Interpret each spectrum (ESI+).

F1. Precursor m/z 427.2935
large [over 25%]	70.065 [C4H8N+] / 72.080 [C4H10N+] / 86.096 [C5H12N+] / 116.071 [C5H10NO2+] / 120.081 [C8H10N+] / 185.165 [C10H21N2O+] / 213.160 [C11H21N2O2+] / 215.139 [C10H19N2O3+] / 312.228 [C16H30N3O3+]
medium [5 to 25%]	136.076 [C8H10NO+] / 186.167 / 214.163 / 219.150 [C13H19N2O+] / 247.144 / 296.197 [C15H26N3O3+] / 313.232 / 425.276 / 427.292 [C21H39N4O5+ (precursor)]
ID: Ion C21H39N4O5+, likely [M+H]+ of C21H38N4O5; structure open. Confidence 0.96. Retention 330 s.
Structure candidates for C21H38N4O5 [M+H]+, most likely first: CC(C)CC(N)C(=O)NC(C(=O)NC(C(=O)N1CCCC1C(=O)O)C(C)C)C(C)C (in silico): 5%; CCC(C)C(N)C(=O)NC(C(=O)NC(C(=O)N1CCCC1C(=O)O)C(C)C)C(C)C (in silico): 5%; other: 90%

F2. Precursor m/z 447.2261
large [over 25%]	86.097 [C5H12N+] / 188.071 [C11H10NO2+] / 205.097 [C11H13N2O2+] / 243.134 [C11H19N2O4+]
medium [5 to 25%]	70.066 / 72.081 / 84.045 [C4H6NO+] / 102.055 [C4H8NO2+] / 120.081 / 130.065 [C9H8N+] / 159.092 [C10H11N2+] / 203.139 / 213.162 / 215.139 [C10H19N2O3+] / 217.139 / 242.149 / 270.124 [C15H16N3O2+] / 447.226 [C22H31N4O6+ (precursor)]
ID: Tentative: Neogen (C22H30N4O6, [M+H]+), CCC(C)C(N)C(=O)NC(CCC(=O)O)C(=O)NC(Cc1c[nH]c2ccccc12)C(=O)O, or a close isomer. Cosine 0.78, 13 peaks. Retention 372 s.

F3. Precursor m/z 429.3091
large [over 25%]	72.081 [C4H10N+] / 86.097 [C5H12N+] / 136.076 [C8H10NO+] / 171.150 [C9H19N2O+] / 199.144 [C10H19N2O2+] / 229.155 [C11H21N2O3+] / 231.171 [C11H23N2O3+]
medium [5 to 25%]	70.065 [C4H8N+] / 116.070 [C5H10NO2+] / 120.081 [C8H10N+] / 143.118 [C7H15N2O+] / 199.180 [C11H23N2O+] / 203.140 [C9H19N2O3+] / 227.176 [C12H23N2O2+] / 235.144 [C13H19N2O2+] / 263.140 / 298.213 [C15H28N3O3+] / 429.306 [C21H41N4O5+ (precursor)]
ID: Ion C21H41N4O5+, likely [M+H]+ of C21H40N4O5; structure open. Confidence 0.93. Retention 355 s.

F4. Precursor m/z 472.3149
large [over 25%]	86.097 [C5H12N+] / 213.160 [C11H21N2O2+] / 260.161 [C11H22N3O4+]
medium [5 to 25%]	70.065 [C4H8N+] / 72.081 [C4H10N+] / 116.071 [C5H10NO2+] / 129.103 [C6H13N2O+] / 147.076 [C5H11N2O3+] / 171.113 [C8H15N2O2+] / 185.165 [C10H21N2O+] / 199.181 [C11H23N2O+] / 227.174 [C12H23N2O2+] / 229.155 [C11H21N2O3+] / 243.133 / 247.130 [C13H17N3O2+•] / 261.146 [C11H21N2O5+] / 326.245 / 472.312 [C22H42N5O6+ (precursor)]
ID: Ion C22H42N5O6+, likely [M+H]+ of C22H41N5O6; structure open. Confidence 0.95. Retention 334 s.

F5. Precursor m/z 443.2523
large [over 25%]	72.080 [C4H10N+] / 86.096 [C5H12N+] / 116.070 [C5H10NO2+] / 120.081 [C8H10N+] / 328.187 [C15H26N3O5+]
medium [5 to 25%]	70.065 [C4H8N+] / 84.081 [C5H10N+] / 129.102 [C6H13N2O+] / 157.133 [C8H17N2O+] / 187.108 [C8H15N2O3+] / 201.124 [C9H17N2O3+] / 213.123 [C10H17N2O3+] / 214.120 / 215.140 [C10H19N2O3+] / 227.176 [C12H23N2O2+] / 229.118 [C10H17N2O4+] / 229.155 [C11H21N2O3+] / 443.251 [C20H35N4O7+ (precursor)]
ID: Ion C20H35N4O7+, likely [M+H]+ of C20H34N4O7; structure open. Confidence 0.96. Retention 323 s.

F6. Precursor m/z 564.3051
large [over 25%]	70.065 [C4H8N+] / 86.096 [C5H12N+] / 279.134 [C14H19N2O4+]
medium [5 to 25%]	120.081 [C8H10N+] / 155.082 [C7H11N2O2+] / 280.138 / 392.217 [C20H30N3O5+] / 564.302 [C27H42N5O8+ (precursor)]
small [up to 5%]	145.097 / 173.092 / 217.120 / 268.167 / 360.213
ID: Ion C27H42N5O8+, likely [M+H]+ of C27H41N5O8; structure open. Likely class: Polypeptides. Confidence 0.99. Retention 340 s.

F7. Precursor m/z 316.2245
large [over 25%]	86.096 [C5H12N+] / 185.128 [C9H17N2O2+] / 203.139 [C9H19N2O3+]
medium [5 to 25%]	132.102 [C6H14NO2+] / 146.060 [C9H8NO+] / 157.134 [C8H17N2O+] / 159.092 [C10H11N2+] / 186.132 / 188.070 / 205.097 / 316.224 [C15H30N3O4+ (precursor)]
small [up to 5%]	70.065 / 72.081 / 84.081 / 87.100 / 120.081 / 144.080 [C10H10N+] / 158.137
ID: Ion C15H30N3O4+, likely [M+H]+ of C15H29N3O4; structure open. Confidence 0.96. Retention 320 s.
Structure candidates for C15H29N3O4 [M+H]+, most likely first: Leu-Ala-Leu, CC(C)CC(N)C(=O)NC(C)C(=O)NC(CC(C)C)C(=O)O: 13%; other: 87%

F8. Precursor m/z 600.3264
large [over 25%]	86.097 [C5H12N+] / 215.140 [C10H19N2O3+] / 245.114 [C10H17N2O5+]
medium [5 to 25%]	70.065 [C4H8N+] / 243.135 [C11H19N2O4+] / 246.117 / 358.198 [C16H28N3O6+] / 600.324 [C27H46N5O10+ (precursor)]
small [up to 5%]	102.055 / 183.150 / 216.143 / 244.138 / 356.219
ID: Ion C27H46N5O10+, likely [M+H]+ of C27H45N5O10; structure open. Likely class: Polypeptides. Confidence 0.97. Retention 352 s.

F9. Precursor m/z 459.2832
large [over 25%]	86.096 [C5H12N+] / 213.160 [C11H21N2O2+] / 247.129 [C10H19N2O5+]
medium [5 to 25%]	70.065 [C4H8N+] / 72.081 [C4H10N+] / 87.099 / 116.070 [C5H10NO2+] / 120.081 [C8H10N+] / 162.077 [C6H12NO4+] / 173.129 [C8H17N2O2+] / 185.165 [C10H21N2O+] / 199.181 [C11H23N2O+] / 227.176 [C12H23N2O2+] / 233.114 [C9H17N2O5+] / 243.134 [C11H19N2O4+] / 261.146 [C11H21N2O5+] / 326.245 [C17H32N3O3+] / 459.280 [C21H39N4O7+ (precursor)]
ID: Ion C21H39N4O7+, likely [M+H]+ of C21H38N4O7; structure open. Confidence 0.99. Retention 302 s.

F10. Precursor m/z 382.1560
large [over 25%]	182.050 [C6H8N5S+] / 266.107 [C11H16N5OS+]
medium [5 to 25%]	183.052 / 231.070 [C11H11N4S+] / 248.097 [C11H14N5S+] / 267.111 / 382.154 [C16H24N5O4S+ (precursor)]
small [up to 5%]	70.065 / 86.097 / 116.071 / 120.082 / 134.047 / 165.024 / 184.046 / 194.051
ID: Ion C16H24N5O4S+, likely [M+H]+ of C16H23N5O4S; structure open. Likely class: Purine nucleosides. Confidence 0.93. Retention 402 s.
Structure candidates for C16H23N5O4S [M+H]+, most likely first: CSc1nc(NCC=C(C)CO)c2ncn(C3CC(O)C(CO)O3)c2n1 (in silico): 20%; other: 80%

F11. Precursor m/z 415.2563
large [over 25%]	72.081 [C4H10N+] / 86.097 [C5H12N+] / 116.070 [C5H10NO2+]
medium [5 to 25%]	70.065 [C4H8N+] / 84.081 [C5H10N+] / 120.080 [C8H10N+] / 159.114 [C7H15N2O2+] / 185.165 [C10H21N2O+] / 189.123 [C8H17N2O3+] / 199.181 [C11H23N2O+] / 201.123 [C9H17N2O3+] / 203.139 [C9H19N2O3+] / 213.159 [C11H21N2O2+] / 215.140 [C10H19N2O3+] / 227.175 [C12H23N2O2+] / 229.156 [C11H21N2O3+] / 282.182 [C14H24N3O3+] / 300.193
ID: Ion C19H35N4O6+, likely [M+H]+ of C19H34N4O6; structure open. Confidence 0.99. Retention 324 s.

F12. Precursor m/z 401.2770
large [over 25%]	72.080 [C4H10N+] / 86.096 [C5H12N+] / 203.139 [C9H19N2O3+]
medium [5 to 25%]	70.065 [C4H8N+] / 116.070 [C5H10NO2+] / 120.080 [C8H10N+] / 129.102 [C6H13N2O+] / 171.149 [C9H19N2O+] / 175.108 [C7H15N2O3+] / 183.149 [C10H19N2O+] / 185.164 [C10H21N2O+] / 189.123 [C8H17N2O3+] / 199.144 [C10H19N2O2+] / 199.180 [C11H23N2O+] / 213.160 [C11H21N2O2+] / 227.175 [C12H23N2O2+] / 399.261 / 401.275 [C19H37N4O5+ (precursor)]
ID: Ion C19H37N4O5+, likely [M+H]+ of C19H36N4O5; structure open. Likely class: Polypeptides. Confidence 0.97. Retention 306 s.

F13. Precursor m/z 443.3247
large [over 25%]	72.081 [C4H10N+] / 86.096 [C5H12N+] / 120.081 [C8H10N+] / 136.076 [C8H10NO+] / 185.165 [C10H21N2O+] / 213.160 [C11H21N2O2+] / 231.171 [C11H23N2O3+] / 245.187 [C12H25N2O3+]
medium [5 to 25%]	70.065 [C4H8N+] / 159.059 / 171.149 [C9H19N2O+] / 199.144 [C10H19N2O2+] / 249.160 / 261.127 / 277.154 / 312.229 [C16H30N3O3+] / 345.184 / 443.323 [C22H43N4O5+ (precursor)]
ID: Ion C22H43N4O5+, likely [M+H]+ of C22H42N4O5; structure open. Confidence 0.94. Retention 386 s.

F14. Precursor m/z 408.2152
large [over 25%]	86.096 [C5H12N+] / 120.081 [C8H10N+] / 199.180 [C11H23N2O+] / 227.176 [C12H23N2O2+]
medium [5 to 25%]	70.065 [C4H8N+] / 84.044 [C4H6NO+] / 84.081 [C5H10N+] / 87.100 / 129.102 [C6H13N2O+] / 136.076 [C8H10NO+] / 166.086 [C9H12NO2+] / 215.139 [C10H19N2O3+] / 233.164 [C14H21N2O+] / 243.135 [C14H17N3O+•] / 261.162 / 295.129 [C14H19N2O5+] / 408.215 [C20H30N3O6+ (precursor)]
small [up to 5%]	242.151 [C11H20N3O3+]
ID: Ion C20H30N3O6+, likely [M+H]+ of C20H29N3O6; structure open. Confidence 0.95. Retention 331 s.

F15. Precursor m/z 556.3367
large [over 25%]	70.065 [C4H8N+] / 86.096 [C5H12N+] / 171.149 [C9H19N2O+] / 245.113 [C10H17N2O5+]
medium [5 to 25%]	72.081 [C4H10N+] / 116.071 [C5H10NO2+] / 185.165 [C10H21N2O+] / 199.144 [C10H19N2O2+] / 246.117 / 358.198 [C16H28N3O6+] / 556.334 [C26H46N5O8+ (precursor)]
small [up to 5%]	120.081 [C8H10N+] / 172.152 / 183.151 / 213.160 [C11H21N2O2+] / 216.099 / 230.113 [C9H16N3O4+] / 312.228 [C16H30N3O3+]
ID: Ion C26H46N5O8+, likely [M+H]+ of C26H45N5O8; structure open. Likely class: Polypeptides. Confidence 0.99. Retention 329 s.

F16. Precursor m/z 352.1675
large [over 25%]	120.081 [C8H10N+ phenylalanine immonium] / 188.071 [C11H10NO2+ (piece *C(Cc1c[nH]c2ccccc12)C(=O)O)]
medium [5 to 25%]	86.096 [C5H12N+] / 103.054 [C8H7+] / 121.084 / 146.060 [C9H8NO+] / 159.092 [C10H11N2+ tryptophan immonium] / 205.097 [C11H13N2O2+ (piece *NC(Cc1c[nH]c2ccccc12)C(=O)O)] / 352.167 [C20H22N3O3+ (precursor)]
small [up to 5%]	70.064 [C4H8N+] / 72.081 [C4H10N+] / 84.081 [C5H10N+] / 129.102 [C6H13N2O+] / 130.066 [C9H8N+ indolylmethyl (quinolinium)] / 132.081 [C9H10N+ (piece *Cc1c[nH]c2ccccc12)] / 144.079 / 189.073 / 206.101
ID: Putatively H-phe-trp-oh (C20H21N3O3, [M+H]+): NC(Cc1ccccc1)C(=O)NC(Cc1c[nH]c2ccccc12)C(=O)O. (Carboxylic acids and derivatives). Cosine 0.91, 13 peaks. Retention 370 s.

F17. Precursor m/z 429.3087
large [over 25%]	86.096 [C5H12N+] / 120.081 [C8H10N+] / 203.140 [C9H19N2O3+]
medium [5 to 25%]	70.065 [C4H8N+] / 72.081 [C4H10N+] / 87.100 / 116.070 [C5H10NO2+] / 121.084 / 129.103 / 185.167 / 199.181 [C11H23N2O+] / 213.160 [C11H21N2O2+] / 217.155 [C10H21N2O3+] / 227.176 [C12H23N2O2+] / 429.307 [C21H41N4O5+ (precursor)]
small [up to 5%]	84.082 / 326.245 [C17H32N3O3+]
ID: Ion C21H41N4O5+, likely [M+H]+ of C21H40N4O5; structure open. Confidence 0.93. Retention 378 s.

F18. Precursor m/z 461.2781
large [over 25%]	72.081 [C4H10N+] / 86.096 [C5H12N+] / 116.071 [C5H10NO2+] / 120.081 [C8H10N+] / 171.150 [C9H19N2O+] / 199.144 [C10H19N2O2+] / 263.139 [C14H19N2O3+]
medium [5 to 25%]	70.065 [C4H8N+] / 104.053 / 185.165 [C10H21N2O+] / 201.124 [C9H17N2O3+] / 213.160 [C11H21N2O2+] / 247.129 [C10H19N2O5+] / 264.142 / 328.188 [C15H26N3O5+] / 346.213 [C19H28N3O3+] / 459.281 / 461.276 [C24H37N4O5+ (precursor)]
ID: Ion C24H37N4O5+, likely [M+H]+ of C24H36N4O5; structure open. Likely class: Polypeptides. Confidence 0.97. Retention 373 s.
Structure candidates for C24H36N4O5 [M+H]+, most likely first: CC(C)C(N)C(=O)NC(C(=O)NC(Cc1ccccc1)C(=O)N1CCCC1C(=O)O)C(C)C (in silico): 15%; other: 85%

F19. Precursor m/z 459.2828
large [over 25%]	86.097 [C5H12N+] / 227.176 [C12H23N2O2+]
medium [5 to 25%]	70.065 [C4H8N+] / 72.081 [C4H10N+] / 116.071 [C5H10NO2+] / 136.076 [C8H10NO+] / 199.144 [C10H19N2O2+] / 199.181 [C11H23N2O+] / 215.138 [C10H19N2O3+] / 229.156 [C11H21N2O3+] / 233.150 [C10H21N2O4+] / 243.134 [C11H19N2O4+] / 247.115 / 261.146 [C11H21N2O5+] / 340.260 [C18H34N3O3+] / 342.204 / 457.260 / 459.280 [C21H39N4O7+ (precursor)]
ID: Ion C21H39N4O7+, likely [M+H]+ of C21H38N4O7; structure open. Confidence 0.96. Retention 329 s.

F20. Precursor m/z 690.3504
large [over 25%]	86.097 [C5H12N+] / 157.134 [C8H17N2O+] / 185.129 [C9H17N2O2+] / 263.139 [C14H19N2O3+] / 428.214 [C18H30N5O7+] / 690.345 [C32H48N7O10+ (precursor)]
medium [5 to 25%]	70.065 [C4H8N+] / 84.045 [C4H6NO+] / 101.071 [C4H9N2O+] / 120.081 [C8H10N+] / 133.061 [C4H9N2O3+] / 166.086 [C9H12NO2+] / 209.092 [C10H13N2O3+] / 229.119 / 244.094 / 264.143 / 300.156 / 317.182 [C13H25N4O5+]
ID: Ion C32H48N7O10+, likely [M+H]+ of C32H47N7O10; structure open. Likely class: Peptidomimetics. Confidence 0.99. Retention 362 s.
Structure candidates for C32H47N7O10 [M+H]+, most likely first: CC(C)CC(NC(=O)C(C)N)C(=O)NC(CC(=O)O)C(=O)NC(CCC(N)=O)C(=O)N1CCCC1C(=O)NC(Cc1ccccc1)C(=O)O (in silico): 17%; other: 83%

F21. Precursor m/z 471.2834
large [over 25%]	70.065 [C4H8N+] / 86.096 [C5H12N+] / 116.070 [C5H10NO2+] / 243.134 [C11H19N2O4+] / 471.280 [C22H39N4O7+ (precursor)]
medium [5 to 25%]	72.081 [C4H10N+] / 102.055 [C4H8NO2+] / 120.081 [C8H10N+] / 185.165 [C10H21N2O+] / 197.129 [C10H17N2O2+] / 199.108 [C9H15N2O3+] / 215.139 [C10H19N2O3+] / 227.104 [C10H15N2O4+] / 229.155 [C11H21N2O3+] / 261.145 [C11H21N2O5+] / 356.218 [C17H30N3O5+] / 358.198 [C16H28N3O6+]
small [up to 5%]	132.102 [C6H14NO2+]
ID: Ion C22H39N4O7+, likely [M+H]+ of C22H38N4O7; structure open. Confidence 0.97. Retention 374 s.

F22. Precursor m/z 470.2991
large [over 25%]	70.065 [C4H8N+] / 86.097 [C5H12N+] / 244.129 [C10H18N3O4+]
medium [5 to 25%]	72.081 [C4H10N+] / 120.081 [C8H10N+] / 127.087 [C6H11N2O+] / 129.103 [C6H13N2O+] / 148.059 / 155.082 [C7H11N2O2+] / 183.149 [C10H19N2O+] / 185.164 [C10H21N2O+] / 199.180 [C11H23N2O+] / 213.161 [C11H21N2O2+] / 245.134 / 259.130 [C11H19N2O5+] / 261.145 [C11H21N2O5+] / 470.297 [C22H40N5O6+ (precursor)]
small [up to 5%]	116.072
ID: Ion C22H40N5O6+, likely [M+H]+ of C22H39N5O6; structure open. Likely class: Polypeptides. Confidence 0.94. Retention 302 s.
Structure candidates for C22H39N5O6 [M+H]+, most likely first: CCC(C)C(NC(=O)C(N)CC(C)C)C(=O)N1CCCC1C(=O)NC(CCC(N)=O)C(=O)O (in silico): 7%; CCC(C)C(N)C(=O)NC(C(=O)N1CCCC1C(=O)NC(CCC(N)=O)C(=O)O)C(C)CC (in silico): 5%; CCC(C)C(N)C(=O)NC(CC(C)C)C(=O)N1CCCC1C(=O)NC(CCC(N)=O)C(=O)O (in silico): 3%; other: 85%

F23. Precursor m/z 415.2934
large [over 25%]	86.096 [C5H12N+] / 199.181 [C11H23N2O+] / 227.176 [C12H23N2O2+]
medium [5 to 25%]	70.065 [C4H8N+] / 72.080 [C4H10N+] / 116.071 [C5H10NO2+] / 185.165 [C10H21N2O+] / 189.124 [C8H17N2O3+] / 203.139 [C9H19N2O3+] / 213.161 [C11H21N2O2+] / 228.180 / 415.292 [C20H39N4O5+ (precursor)]
small [up to 5%]	84.081 / 87.100 / 110.071 [C5H8N3+] / 120.081 / 129.103 / 340.261
ID: Ion C20H39N4O5+, likely [M+H]+ of C20H38N4O5; structure open. Confidence 0.94. Retention 332 s.

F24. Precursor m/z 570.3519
large [over 25%]	86.096 [C5H12N+] / 116.071 [C5H10NO2+] / 199.181 [C11H23N2O+] / 227.176 [C12H23N2O2+] / 259.130 [C11H19N2O5+] / 356.218 [C17H30N3O5+] / 455.286 [C22H39N4O6+] / 570.349 [C27H48N5O8+ (precursor)]
medium [5 to 25%]	70.065 [C4H8N+] / 72.080 [C4H10N+] / 102.054 [C4H8NO2+] / 171.150 [C9H19N2O+] / 200.184 / 201.124 [C9H17N2O3+] / 213.160 [C11H21N2O2+] / 215.140 [C10H19N2O3+] / 243.134 [C11H19N2O4+] / 456.291
ID: Ion C27H48N5O8+, likely [M+H]+ of C27H47N5O8; structure open. Likely class: Polypeptides. Confidence 0.99. Retention 380 s.

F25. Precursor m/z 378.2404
large [over 25%]	72.081 [C4H10N+] / 86.096 [C5H12N+] / 185.165 [C10H21N2O+] / 213.160 [C11H21N2O2+]
medium [5 to 25%]	70.065 [C4H8N+] / 87.100 / 120.081 [C8H10N+] / 166.087 [C9H12NO2+] / 186.168 / 214.163 / 265.154 [C14H21N2O3+]
small [up to 5%]	69.070 / 73.083 / 164.075 / 263.140 / 279.170 [C15H23N2O3+] / 376.222 / 378.239 [C20H32N3O4+ (precursor)]
ID: Ion C20H32N3O4+, likely [M+H]+ of C20H31N3O4; structure open. Likely class: Polypeptides. Confidence 0.99. Retention 367 s.
Structure candidates for C20H31N3O4 [M+H]+, most likely first: Ile-Val-Phe, CCC(C)C(N)C(=O)NC(C(=O)NC(Cc1ccccc1)C(=O)O)C(C)C: 44%; Leu-Val-Phe, CC(C)CC(N)C(=O)NC(C(=O)NC(Cc1ccccc1)C(=O)O)C(C)C: 4%; Val-Ile-Phe, CCC(C)C(NC(=O)C(N)C(C)C)C(=O)NC(Cc1ccccc1)C(=O)O: 3%; other: 49%

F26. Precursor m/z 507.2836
large [over 25%]	70.065 [C4H8N+] / 86.097 [C5H12N+] / 120.081 [C8H10N+] / 185.165 [C10H21N2O+] / 295.129 [C14H19N2O5+]
medium [5 to 25%]	72.081 [C4H10N+] / 102.055 [C4H8NO2+] / 136.076 [C8H10NO+] / 166.087 [C9H12NO2+] / 199.108 [C9H15N2O3+] / 213.160 [C11H21N2O2+] / 231.113 [C13H15N2O2+] / 277.118 [C14H17N2O4+] / 281.112 [C13H17N2O5+] / 295.164 [C15H23N2O4+] / 342.202 [C16H28N3O5+] / 505.266 / 507.282 [C25H39N4O7+ (precursor)]
ID: Ion C25H39N4O7+, likely [M+H]+ of C25H38N4O7; structure open. Confidence 0.95. Retention 385 s.

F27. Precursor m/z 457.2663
large [over 25%]	70.065 [C4H8N+] / 86.097 [C5H12N+] / 116.071 [C5H10NO2+] / 215.140 [C10H19N2O3+] / 229.155 [C11H21N2O3+] / 342.202 [C16H28N3O5+] / 457.262 [C21H37N4O7+ (precursor)]
medium [5 to 25%]	72.080 [C4H10N+] / 102.055 [C4H8NO2+] / 136.076 [C8H10NO+] / 185.164 [C10H21N2O+] / 199.181 [C11H23N2O+] / 201.123 [C9H17N2O3+] / 227.176 [C12H23N2O2+] / 229.118 [C10H17N2O4+] / 233.151 / 243.135 [C11H19N2O4+] / 247.113 [C18H15O+]
ID: Ion C21H37N4O7+, likely [M+H]+ of C21H36N4O7; structure open. Likely class: Carboxylic acids and derivatives. Confidence 0.96. Retention 330 s.
Structure candidates for C21H36N4O7 [M+H]+, most likely first: CCC(C)C(NC(=O)C(N)CCC(=O)O)C(=O)NC(C(=O)N1CCCC1C(=O)O)C(C)C (in silico): 11%; CC(C)CC(NC(=O)C(N)CCC(=O)O)C(=O)NC(C(=O)N1CCCC1C(=O)O)C(C)C (in silico): 4%; other: 85%

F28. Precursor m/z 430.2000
large [over 25%]	86.096 [C5H12N+] / 120.081 [C8H10N+] / 249.124 [C13H17N2O3+]
medium [5 to 25%]	70.065 [C4H8N+] / 72.081 [C4H10N+] / 74.060 [C3H8NO+] / 116.070 [C5H10NO2+] / 121.084 / 129.102 [C6H13N2O+] / 136.075 [C8H10NO+] / 165.054 [C9H9O3+] / 176.107 [C11H14NO+] / 182.081 [C9H12NO3+] / 215.139 [C10H19N2O3+] / 221.128 [C12H17N2O2+] / 283.129 [C13H19N2O5+] / 300.159 [C18H22NO3+] / 430.197 [C22H28N3O6+ (precursor)]
ID: Ion C22H28N3O6+, likely [M+H]+ of C22H27N3O6; structure open. Likely class: Carboxylic acids and derivatives. Confidence 0.98. Retention 312 s.
Structure candidates for C22H27N3O6 [M+H]+, most likely first: Phe-Thr-Tyr, CC(O)C(NC(=O)C(N)Cc1ccccc1)C(=O)NC(Cc1ccc(O)cc1)C(=O)O: 49%; other: 51%

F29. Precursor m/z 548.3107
large [over 25%]	70.065 [C4H8N+] / 86.096 [C5H12N+] / 279.134 [C14H19N2O4+]
medium [5 to 25%]	120.081 [C8H10N+] / 280.137 / 548.307 [C27H42N5O7+ (precursor)]
small [up to 5%]	72.081 / 129.102 / 136.075 / 157.097
ID: The ion is C27H42N5O7+. Likely class: Polypeptides. Confidence 0.98. Retention 366 s.

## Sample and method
Species: Vibrio coralliilyticus
Instrument: impact II
Study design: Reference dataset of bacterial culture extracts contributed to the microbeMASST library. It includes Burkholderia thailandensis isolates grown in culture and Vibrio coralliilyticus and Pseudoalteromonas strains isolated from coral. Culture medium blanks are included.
Run details: material: bacterial culture from coral isolate; extract: fresh (wet) material
MassIVE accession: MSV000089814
